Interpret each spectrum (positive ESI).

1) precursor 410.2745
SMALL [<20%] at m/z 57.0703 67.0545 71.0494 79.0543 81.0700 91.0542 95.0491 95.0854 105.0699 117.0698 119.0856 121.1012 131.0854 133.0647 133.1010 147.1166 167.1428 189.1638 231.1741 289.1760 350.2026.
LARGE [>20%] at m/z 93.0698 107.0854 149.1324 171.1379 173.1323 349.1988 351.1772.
Ion C19H40NO8+, likely [M+NH4]+ of C19H36O8; structure open. Confidence 0.94. RT = 346 s.
Candidates for C19H36O8 [M+NH4]+, with the chance of each: CCCCCCCC(=O)OCCOCCOCCOCCOCC(=O)OC: 5% | CCCCCCCC(=O)OCCOCCOCCOCCOCCC(=O)O: 4% | CCCCC(CC)C(=O)OCCOCCOCCOCCOCCC(=O)O: 3% | other: 88%
Annotated peaks: 57.0703 C4H9+ | 67.0545 C5H7+ | 71.0494 C4H7O+ | 79.0543 C6H7+ | 81.0700 C6H9+ | 91.0542 C7H7+ | 93.0698 C7H9+ | 95.0491 C6H7O+ | 95.0854 C7H11+ | 105.0699 C8H9+ | 107.0854 C8H11+ | 117.0698 C9H9+ | 119.0856 C9H11+ | 121.1012 C9H13+ | 131.0854 C10H11+ | 133.0647 C9H9O+ | 147.1166 C11H15+ | 149.1324 C11H17+ | 167.1428 C11H19O+ | 171.1379 C10H19O2+ | 173.1323 C13H17+ | 189.1638 C14H21+ | 231.1741 C16H23O+

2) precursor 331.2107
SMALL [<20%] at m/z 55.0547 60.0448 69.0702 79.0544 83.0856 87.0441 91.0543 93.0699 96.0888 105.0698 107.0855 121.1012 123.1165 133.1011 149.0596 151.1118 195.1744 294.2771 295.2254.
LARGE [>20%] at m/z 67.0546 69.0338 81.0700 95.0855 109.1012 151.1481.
Ion C17H31O6+, likely [M+H]+ of C17H30O6; structure open. Confidence 0.97. RT = 353 s.
Annotated peaks: 55.0547 C4H7+ | 67.0546 C5H7+ | 69.0338 C4H5O+ | 69.0702 C5H9+ | 79.0544 C6H7+ | 81.0700 C6H9+ | 83.0856 C6H11+ | 87.0441 C4H7O2+ | 91.0543 C7H7+ | 93.0699 C7H9+ | 95.0855 C7H11+ | 105.0698 C8H9+ | 107.0855 C8H11+ | 109.1012 C8H13+ | 121.1012 C9H13+ | 123.1165 C9H15+ | 149.0596 C9H9O2+ | 151.1118 C10H15O+ | 151.1481 C11H19+ | 195.1744 C13H23O+

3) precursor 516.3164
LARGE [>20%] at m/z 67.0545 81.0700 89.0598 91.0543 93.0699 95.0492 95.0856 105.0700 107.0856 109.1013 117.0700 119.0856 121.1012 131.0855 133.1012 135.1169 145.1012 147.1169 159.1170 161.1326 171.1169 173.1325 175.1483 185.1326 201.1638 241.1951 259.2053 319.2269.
Ion C26H46NO9+, likely [M+NH4]+ of C26H42O9; structure open. Confidence 0.96. RT = 359 s.
Annotated peaks: 67.0545 C5H7+ | 81.0700 C6H9+ | 89.0598 C4H9O2+ | 91.0543 C7H7+ | 93.0699 C7H9+ | 95.0492 C6H7O+ | 95.0856 C7H11+ | 105.0700 C8H9+ | 107.0856 C8H11+ | 109.1013 C8H13+ | 117.0700 C9H9+ | 119.0856 C9H11+ | 121.1012 C9H13+ | 131.0855 C10H11+ | 135.1169 C10H15+ | 145.1012 C11H13+ | 147.1169 C11H15+ | 159.1170 C12H15+ | 161.1326 C12H17+ | 171.1169 C13H15+ | 173.1325 C13H17+ | 175.1483 C13H19+ | 185.1326 C14H17+ | 201.1638 C15H21+ | 241.1951 C18H25+ | 259.2053 C18H27O+ | 319.2269 C20H31O3+

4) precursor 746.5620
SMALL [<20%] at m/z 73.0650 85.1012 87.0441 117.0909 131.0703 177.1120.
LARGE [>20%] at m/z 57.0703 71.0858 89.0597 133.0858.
Ion C37H80NO13+, likely [M+NH4]+ of C37H76O13; structure open. Likely class: Organooxygen compounds. Confidence 0.97. RT = 432 s.
Candidates for C37H76O13 [M+NH4]+, with the chance of each: CCCCCCCCCCCCCOCCOCCOCCOCCOCCOCCOCCOCCOCCOCCOCCOCCO: 30% | CC(C)CCCCCCCCCCOCCOCCOCCOCCOCCOCCOCCOCCOCCOCCOCCOCCO: 6% | other: 64%
Annotated peaks: 57.0703 C4H9+ | 71.0858 C5H11+ | 73.0650 C4H9O+ | 85.1012 C6H13+ | 87.0441 C4H7O2+ | 89.0597 C4H9O2+ | 117.0909 C6H13O2+ | 131.0703 C6H11O3+ | 177.1120 C8H17O4+

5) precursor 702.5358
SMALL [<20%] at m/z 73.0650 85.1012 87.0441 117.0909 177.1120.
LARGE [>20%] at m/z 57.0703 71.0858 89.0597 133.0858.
Ion C35H76NO12+, likely [M+NH4]+ of C35H72O12; structure open. Likely class: Organooxygen compounds. Confidence 0.96. RT = 432 s.
Candidates for C35H72O12 [M+NH4]+, with the chance of each: CCCCCCCCCCCCCOCCOCCOCCOCCOCCOCCOCCOCCOCCOCCOCCO: 30% | CC(C)CCCCCCCCCCOCCOCCOCCOCCOCCOCCOCCOCCOCCOCCOCCO: 8% | other: 62%
Annotated peaks: 57.0703 C4H9+ | 71.0858 C5H11+ | 73.0650 C4H9O+ | 85.1012 C6H13+ | 87.0441 C4H7O2+ | 89.0597 C4H9O2+ | 117.0909 C6H13O2+ | 177.1120 C8H17O4+

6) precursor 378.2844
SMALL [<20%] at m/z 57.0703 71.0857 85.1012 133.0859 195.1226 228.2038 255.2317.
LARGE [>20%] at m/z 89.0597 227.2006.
Ion C19H40NO6+, likely [M+NH4]+ of C19H36O6; structure open. Confidence 0.91. RT = 440 s.
Candidates for C19H36O6 [M+NH4]+, with the chance of each: 3-[2-(2-dodecanoyloxyethoxy)ethoxy]propanoic acid, CCCCCCCCCCCC(=O)OCCOCCOCCC(=O)O: 33% | 2-[2-(2-methoxy-2-oxoethoxy)ethoxy]ethyl dodecanoate, CCCCCCCCCCCC(=O)OCCOCCOCC(=O)OC: 13% | other: 54%
Annotated peaks: 57.0703 C4H9+ | 71.0857 C5H11+ | 85.1012 C6H13+ | 89.0597 C4H9O2+ | 195.1226 C8H19O5+ | 227.2006 C14H27O2+ | 255.2317 C16H31O2+

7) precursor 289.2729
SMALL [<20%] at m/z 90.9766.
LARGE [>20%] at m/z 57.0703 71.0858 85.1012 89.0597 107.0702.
Ion C17H37O3+, likely [M+H]+ of C17H36O3; structure open. Likely class: Organooxygen compounds. Confidence 1.00. RT = 445 s.
Candidates for C17H36O3 [M+H]+, with the chance of each: 2-(2-tridecoxyethoxy)ethanol, CCCCCCCCCCCCCOCCOCCO: 27% | other: 73%
Annotated peaks: 57.0703 C4H9+ | 71.0858 C5H11+ | 85.1012 C6H13+ | 107.0702 C4H11O3+

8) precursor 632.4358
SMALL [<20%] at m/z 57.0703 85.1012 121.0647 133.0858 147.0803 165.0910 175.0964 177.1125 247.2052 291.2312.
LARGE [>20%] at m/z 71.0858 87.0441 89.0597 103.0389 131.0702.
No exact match. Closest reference: Nonoxynol-9, CCCCCCCCCc1ccc(OCCOCCOCCOCCOCCOCCOCCOCCOCCO)cc1 ([M+NH4]+ 634.4525), shifted by -2.0157 (-H2). Formula C33H58O10, [M+NH4]+. Treat the relationship as a lead only. RT = 447 s.
Annotated peaks: 57.0703 C4H9+ | 71.0858 C5H11+ | 85.1012 C6H13+ | 87.0441 C4H7O2+ | 89.0597 C4H9O2+ | 121.0647 C8H9O+ | 131.0702 C6H11O3+ | 147.0803 C10H11O+ | 165.0910 C10H13O2+ | 175.0964 C8H15O4+ | 177.1125 C8H17O4+ | 247.2052 C17H27O+ | 291.2312 C19H31O2+

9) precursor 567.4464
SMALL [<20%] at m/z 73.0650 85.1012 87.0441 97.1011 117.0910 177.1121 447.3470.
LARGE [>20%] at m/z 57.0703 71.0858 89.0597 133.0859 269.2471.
Ion C30H63O9+, likely [M+H]+ of C30H62O9; structure open. Likely class: Organooxygen compounds. Confidence 0.95. RT = 459 s.
Candidates for C30H62O9 [M+H]+, with the chance of each: CCCCCCCCCCCCCCOCCOCCOCCOCCOCCOCCOCCOCCO: 51% | other: 49%
Annotated peaks: 57.0703 C4H9+ | 71.0858 C5H11+ | 73.0650 C4H9O+ | 85.1012 C6H13+ | 87.0441 C4H7O2+ | 89.0597 C4H9O2+ | 97.1011 C7H13+ | 117.0910 C6H13O2+ | 177.1121 C8H17O4+ | 269.2471 C17H33O2+

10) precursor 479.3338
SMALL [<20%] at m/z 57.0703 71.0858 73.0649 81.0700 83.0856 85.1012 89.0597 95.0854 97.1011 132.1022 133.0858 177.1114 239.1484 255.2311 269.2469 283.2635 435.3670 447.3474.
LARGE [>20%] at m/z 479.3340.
Composition C28H47O6+; not identified further. Confidence 0.95. RT = 464 s.
Annotated peaks: 57.0703 C4H9+ | 71.0858 C5H11+ | 73.0649 C4H9O+ | 81.0700 C6H9+ | 83.0856 C6H11+ | 85.1012 C6H13+ | 95.0854 C7H11+ | 97.1011 C7H13+ | 239.1484 C10H23O6+ | 255.2311 C16H31O2+ | 269.2469 C17H33O2+ | 283.2635 C18H35O2+ | 479.3340 C28H47O6+ precursor

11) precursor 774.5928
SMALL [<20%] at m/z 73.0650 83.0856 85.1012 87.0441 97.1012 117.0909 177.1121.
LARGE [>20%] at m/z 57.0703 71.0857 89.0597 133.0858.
Ion C39H84NO13+, likely [M+NH4]+ of C39H80O13; structure open. Likely class: Organooxygen compounds. Confidence 0.96. RT = 473 s.
Candidates for C39H80O13 [M+NH4]+, with the chance of each: CCCCCCCCCCCCCCCOCCOCCOCCOCCOCCOCCOCCOCCOCCOCCOCCOCCO: 49% | other: 51%
Annotated peaks: 57.0703 C4H9+ | 71.0857 C5H11+ | 73.0650 C4H9O+ | 83.0856 C6H11+ | 85.1012 C6H13+ | 87.0441 C4H7O2+ | 89.0597 C4H9O2+ | 97.1012 C7H13+ | 117.0909 C6H13O2+ | 177.1121 C8H17O4+

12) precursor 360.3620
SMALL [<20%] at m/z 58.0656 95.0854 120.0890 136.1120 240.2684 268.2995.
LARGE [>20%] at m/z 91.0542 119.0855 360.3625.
Ion C25H46N+, likely [M]+ of C25H46N; structure open. Likely class: Benzene and substituted derivatives. Confidence 0.95. RT = 480 s.
Candidates for C25H46N [M]+, with the chance of each: (4-ethylphenyl)methyl-dimethyl-tetradecylazanium, CCCCCCCCCCCCCC[N+](C)(C)Cc1ccc(CC)cc1: 49% | Cetalkonium, CCCCCCCCCCCCCCCC[N+](C)(C)Cc1ccccc1: 13% | other: 38%
Annotated peaks: 58.0656 C3H8N+ | 91.0542 C7H7+ | 95.0854 C7H11+ | 119.0855 C9H11+ | 136.1120 C9H14N+ | 240.2684 C16H34N+ | 268.2995 C18H38N+ loss of C7H8 | 360.3625 C25H46N+ precursor

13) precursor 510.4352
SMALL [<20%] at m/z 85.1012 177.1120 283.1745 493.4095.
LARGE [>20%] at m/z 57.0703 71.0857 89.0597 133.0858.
Ion C27H60NO7+, likely [M+NH4]+ of C27H56O7; structure open. Likely class: Organooxygen compounds. Confidence 0.97. RT = 480 s.
Candidates for C27H56O7 [M+NH4]+, with the chance of each: CCCCCCCCCCCCCCCOCCOCCOCCOCCOCCOCCO: 50% | other: 50%
Annotated peaks: 57.0703 C4H9+ | 71.0857 C5H11+ | 85.1012 C6H13+ | 283.1745 C12H27O7+ | 493.4095 C27H57O7+ loss of NH3

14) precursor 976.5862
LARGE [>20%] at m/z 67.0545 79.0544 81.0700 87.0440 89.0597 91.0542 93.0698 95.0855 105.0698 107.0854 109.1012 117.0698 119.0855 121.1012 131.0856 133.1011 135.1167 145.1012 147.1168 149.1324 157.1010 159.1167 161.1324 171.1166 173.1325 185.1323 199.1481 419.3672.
Formula C49H82O18 ([M+NH4]+), rings plus double bonds: 9. No structure assigned. RT = 483 s.
Annotated peaks: 67.0545 C5H7+ | 79.0544 C6H7+ | 81.0700 C6H9+ | 87.0440 C4H7O2+ | 89.0597 C4H9O2+ | 91.0542 C7H7+ | 93.0698 C7H9+ | 95.0855 C7H11+ | 105.0698 C8H9+ | 107.0854 C8H11+ | 109.1012 C8H13+ | 117.0698 C9H9+ | 119.0855 C9H11+ | 121.1012 C9H13+ | 131.0856 C10H11+ | 135.1167 C10H15+ | 145.1012 C11H13+ | 147.1168 C11H15+ | 149.1324 C11H17+ | 157.1010 C12H13+ | 159.1167 C12H15+ | 161.1324 C12H17+ | 171.1166 C13H15+ | 173.1325 C13H17+ | 185.1323 C14H17+ | 199.1481 C15H19+ | 419.3672 C31H47+

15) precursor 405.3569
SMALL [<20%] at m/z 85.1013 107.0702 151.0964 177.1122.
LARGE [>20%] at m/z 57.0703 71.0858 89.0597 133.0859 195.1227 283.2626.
Ion C23H49O5+, likely [M+H]+ of C23H48O5; structure open. Likely class: Organooxygen compounds. Confidence 0.99. RT = 487 s.
Candidates for C23H48O5 [M+H]+, with the chance of each: 2-[2-[2-(2-pentadecoxyethoxy)ethoxy]ethoxy]ethanol, CCCCCCCCCCCCCCCOCCOCCOCCOCCO: 30% | CC(C)CCCC(C)CCCC(C)CCOCCOCCOCCOCCO: 4% | other: 66%
Annotated peaks: 57.0703 C4H9+ | 71.0858 C5H11+ | 85.1013 C6H13+ | 107.0702 C4H11O3+ | 151.0964 C6H15O4+ | 195.1227 C8H19O5+

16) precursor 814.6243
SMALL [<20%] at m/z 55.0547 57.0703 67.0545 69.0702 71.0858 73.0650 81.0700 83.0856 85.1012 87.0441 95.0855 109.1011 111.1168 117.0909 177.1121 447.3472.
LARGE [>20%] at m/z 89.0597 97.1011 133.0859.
Ion C42H88NO13+, likely [M+NH4]+ of C42H84O13; structure open. Likely class: Organooxygen compounds. Confidence 0.97. RT = 499 s.
Candidates for C42H84O13 [M+NH4]+, with the chance of each: CCCCCCCCC=CCCCCCCCCOCCOCCOCCOCCOCCOCCOCCOCCOCCOCCOCCOCCO (in silico): 14% | other: 86%
Annotated peaks: 55.0547 C4H7+ | 57.0703 C4H9+ | 67.0545 C5H7+ | 69.0702 C5H9+ | 71.0858 C5H11+ | 73.0650 C4H9O+ | 81.0700 C6H9+ | 83.0856 C6H11+ | 85.1012 C6H13+ | 87.0441 C4H7O2+ | 89.0597 C4H9O2+ | 95.0855 C7H11+ | 97.1011 C7H13+ | 109.1011 C8H13+ | 111.1168 C8H15+ | 117.0909 C6H13O2+ | 177.1121 C8H17O4+ | 447.3472 C28H47O4+

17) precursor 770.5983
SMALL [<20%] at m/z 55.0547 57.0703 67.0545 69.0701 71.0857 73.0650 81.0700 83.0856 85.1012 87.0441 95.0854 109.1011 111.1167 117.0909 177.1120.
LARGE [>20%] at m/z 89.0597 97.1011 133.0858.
Ion C40H84NO12+, likely [M+NH4]+ of C40H80O12; structure open. Likely class: Organooxygen compounds. Confidence 0.97. RT = 501 s.
Candidates for C40H80O12 [M+NH4]+, with the chance of each: CCCCCCCCC=CCCCCCCCCOCCOCCOCCOCCOCCOCCOCCOCCOCCOCCOCCO (in silico): 20% | other: 80%
Annotated peaks: 55.0547 C4H7+ | 57.0703 C4H9+ | 67.0545 C5H7+ | 69.0701 C5H9+ | 71.0857 C5H11+ | 73.0650 C4H9O+ | 81.0700 C6H9+ | 83.0856 C6H11+ | 85.1012 C6H13+ | 87.0441 C4H7O2+ | 89.0597 C4H9O2+ | 95.0854 C7H11+ | 97.1011 C7H13+ | 109.1011 C8H13+ | 111.1167 C8H15+ | 117.0909 C6H13O2+ | 177.1120 C8H17O4+

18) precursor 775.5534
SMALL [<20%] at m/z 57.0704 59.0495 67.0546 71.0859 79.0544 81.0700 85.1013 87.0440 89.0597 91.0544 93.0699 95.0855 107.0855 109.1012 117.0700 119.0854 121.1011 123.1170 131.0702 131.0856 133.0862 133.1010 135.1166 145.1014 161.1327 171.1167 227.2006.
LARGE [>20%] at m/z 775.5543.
Ion C40H80NaO12+, likely [M+Na]+ of C40H80O12; structure open. Another ion of the same compound would help confirm this. Confidence 0.92. RT = 501 s.
Annotated peaks: 57.0704 C4H9+ | 59.0495 C3H7O+ | 67.0546 C5H7+ | 71.0859 C5H11+ | 79.0544 C6H7+ | 81.0700 C6H9+ | 85.1013 C6H13+ | 87.0440 C4H7O2+ | 89.0597 C4H9O2+ | 91.0544 C7H7+ | 93.0699 C7H9+ | 95.0855 C7H11+ | 107.0855 C8H11+ | 109.1012 C8H13+ | 117.0700 C9H9+ | 119.0854 C9H11+ | 121.1011 C9H13+ | 123.1170 C9H15+ | 131.0702 C6H11O3+ | 131.0856 C10H11+ | 135.1166 C10H15+ | 145.1014 C11H13+ | 161.1327 C12H17+ | 171.1167 C13H15+ | 227.2006 C14H27O2+ | 775.5543 C40H80NaO12+ precursor

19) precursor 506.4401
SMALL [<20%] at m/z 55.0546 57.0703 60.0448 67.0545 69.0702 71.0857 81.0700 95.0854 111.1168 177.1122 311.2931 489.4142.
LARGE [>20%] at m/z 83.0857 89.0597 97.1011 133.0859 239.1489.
Composition C28H60NO6+; not identified further. Likely class: Organooxygen compounds. Confidence 1.00. RT = 511 s.
Annotated peaks: 55.0546 C4H7+ | 57.0703 C4H9+ | 67.0545 C5H7+ | 69.0702 C5H9+ | 71.0857 C5H11+ | 81.0700 C6H9+ | 83.0857 C6H11+ | 95.0854 C7H11+ | 97.1011 C7H13+ | 111.1168 C8H15+ | 239.1489 C10H23O6+ | 489.4142 C28H57O6+ loss of NH3

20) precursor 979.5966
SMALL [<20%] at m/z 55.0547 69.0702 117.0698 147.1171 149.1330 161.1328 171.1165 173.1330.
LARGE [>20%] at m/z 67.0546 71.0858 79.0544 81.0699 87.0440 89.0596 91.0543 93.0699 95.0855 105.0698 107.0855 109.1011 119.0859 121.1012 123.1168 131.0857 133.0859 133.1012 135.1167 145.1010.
Level 4: C48H86N2O18 | [M+H]+. RT = 530 s.
Annotated peaks: 55.0547 C4H7+ | 67.0546 C5H7+ | 69.0702 C5H9+ | 71.0858 C5H11+ | 79.0544 C6H7+ | 81.0699 C6H9+ | 87.0440 C4H7O2+ | 89.0596 C4H9O2+ | 91.0543 C7H7+ | 93.0699 C7H9+ | 95.0855 C7H11+ | 105.0698 C8H9+ | 107.0855 C8H11+ | 109.1011 C8H13+ | 117.0698 C9H9+ | 119.0859 C9H11+ | 121.1012 C9H13+ | 123.1168 C9H15+ | 131.0857 C10H11+ | 135.1167 C10H15+ | 145.1010 C11H13+ | 147.1171 C11H15+ | 149.1330 C11H17+ | 161.1328 C12H17+ | 171.1165 C13H15+ | 173.1330 C13H17+

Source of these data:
Source: Homo sapiens
MS platform: Q Exactive
Study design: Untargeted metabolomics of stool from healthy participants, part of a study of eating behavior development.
This injection: clinical group: healthy; method: C18 RP-UHPLC, Q Exactive, positive mode; extract: ethanol-water (9:1); material: stool
Project: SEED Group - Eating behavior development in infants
Keywords: Metabolomics
